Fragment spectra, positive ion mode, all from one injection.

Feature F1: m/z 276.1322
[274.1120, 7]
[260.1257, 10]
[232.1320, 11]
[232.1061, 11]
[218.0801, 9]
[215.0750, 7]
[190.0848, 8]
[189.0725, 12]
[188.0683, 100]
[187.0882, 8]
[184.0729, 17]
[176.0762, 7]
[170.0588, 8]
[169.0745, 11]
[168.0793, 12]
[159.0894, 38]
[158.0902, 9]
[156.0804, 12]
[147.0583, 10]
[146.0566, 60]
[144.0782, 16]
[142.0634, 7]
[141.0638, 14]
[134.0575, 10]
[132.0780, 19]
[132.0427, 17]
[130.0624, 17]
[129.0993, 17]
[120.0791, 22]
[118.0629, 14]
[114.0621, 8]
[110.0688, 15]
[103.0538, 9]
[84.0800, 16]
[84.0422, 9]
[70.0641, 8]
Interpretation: Ion formula C14H18N3O3+; adduct and structure open. May be an in-source fragment. Eluted at 92 s.
Peaks: 232.1061 C12H14N3O2+ (C2H4O lost); 218.0801 C12H12NO3+ (C2H6N2 lost); 190.0848 C11H12NO2+ (C3H6N2O lost); 188.0683 C11H10NO2+ (C3H8N2O lost); 184.0729 C12H10NO+ (C2H8N2O2 lost); 170.0588 C11H8NO+; 169.0745 C11H9N2+; 168.0793 C12H10N+; 159.0894 C10H11N2+; 158.0902 C6H12N3O2+; 144.0782 C10H10N+; 142.0634 C10H8N+; 141.0638 C6H9N2O2+; 134.0575 C8H8NO+; 132.0427 C8H6NO+; 118.0629 C8H8N+; 103.0538 C8H7+; 84.0800 C5H10N+; 70.0641 C4H8N+

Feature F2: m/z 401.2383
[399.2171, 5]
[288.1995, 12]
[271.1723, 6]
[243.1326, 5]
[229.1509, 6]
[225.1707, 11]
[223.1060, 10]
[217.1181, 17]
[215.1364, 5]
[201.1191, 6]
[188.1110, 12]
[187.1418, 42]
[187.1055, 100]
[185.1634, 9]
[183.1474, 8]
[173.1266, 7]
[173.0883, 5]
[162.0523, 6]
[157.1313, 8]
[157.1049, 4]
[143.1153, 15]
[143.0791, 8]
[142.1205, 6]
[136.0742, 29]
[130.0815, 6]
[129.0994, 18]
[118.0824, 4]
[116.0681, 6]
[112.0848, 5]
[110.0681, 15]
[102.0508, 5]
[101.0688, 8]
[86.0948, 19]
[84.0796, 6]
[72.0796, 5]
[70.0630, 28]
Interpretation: C18H33N4O6+; most likely C18H32N4O6 as [M+H]+. No structure assigned. Eluted at 88 s.
Peaks: 271.1723 C12H23N4O3+; 243.1326 C11H19N2O4+; 229.1509 C11H21N2O3+; 223.1060 C11H15N2O3+; 217.1181 C12H15N3O+•; 215.1364 C10H19N2O3+; 187.1418 C9H19N2O2+; 187.1055 C8H15N2O3+; 185.1634 C10H21N2O+; 183.1474 C10H19N2O+; 173.1266 C8H17N2O2+; 157.1313 C8H17N2O+; 143.1153 C7H15N2O+; 143.0791 C6H11N2O2+; 142.1205 C8H16NO+; 136.0742 C8H10NO+; 112.0848 C5H10N3+; 101.0688 C4H9N2O+; 86.0948 C5H12N+; 84.0796 C5H10N+; 72.0796 C4H10N+

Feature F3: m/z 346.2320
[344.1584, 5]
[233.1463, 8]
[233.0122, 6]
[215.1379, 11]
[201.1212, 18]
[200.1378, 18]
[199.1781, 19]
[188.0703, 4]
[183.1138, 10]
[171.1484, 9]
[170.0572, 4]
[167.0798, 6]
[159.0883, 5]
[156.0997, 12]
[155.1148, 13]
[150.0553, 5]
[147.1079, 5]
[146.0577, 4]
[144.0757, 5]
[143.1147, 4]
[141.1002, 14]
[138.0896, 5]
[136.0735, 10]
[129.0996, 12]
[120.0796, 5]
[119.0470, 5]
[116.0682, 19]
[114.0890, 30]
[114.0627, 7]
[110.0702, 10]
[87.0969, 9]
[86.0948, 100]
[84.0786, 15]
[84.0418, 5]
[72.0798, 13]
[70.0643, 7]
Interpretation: C16H32N3O5+; most likely C16H31N3O5 as [M+H]+. No structure assigned. Eluted at 102 s.
Peaks: 233.1463 C10H21N2O4+; 215.1379 C10H19N2O3+; 201.1212 C9H17N2O3+; 200.1378 C9H18N3O2+; 199.1781 C11H23N2O+; 183.1138 C14H15+; 171.1484 C9H19N2O+; 170.0572 C11H8NO+; 167.0798 C8H11N2O2+; 156.0997 C8H14NO2+; 146.0577 C9H8NO+; 144.0757 C5H10N3O2+; 141.1002 C7H13N2O+; 138.0896 C8H12NO+; 136.0735 C8H10NO+; 119.0470 C8H7O+; 110.0702 C5H8N3+; 86.0948 C5H12N+; 72.0798 C4H10N+; 70.0643 C4H8N+

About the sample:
Organism or sample type: Homo sapiens
Mass spectrometer: maXis
Study design: NIST research grade test materials of homogenized human fecal material from vegan and omnivore donors, in lyophilized and aqueous forms, were analysed by LC-MS in positive mode. Each sample was run in triplicate injections alongside blanks and pooled QC mixes.
Run details: method: positive polarity, maXis Q-TOF; material: homogenized human fecal material
Study: NIST Human Fecal Material Standards Positive Polarity Q-TOF
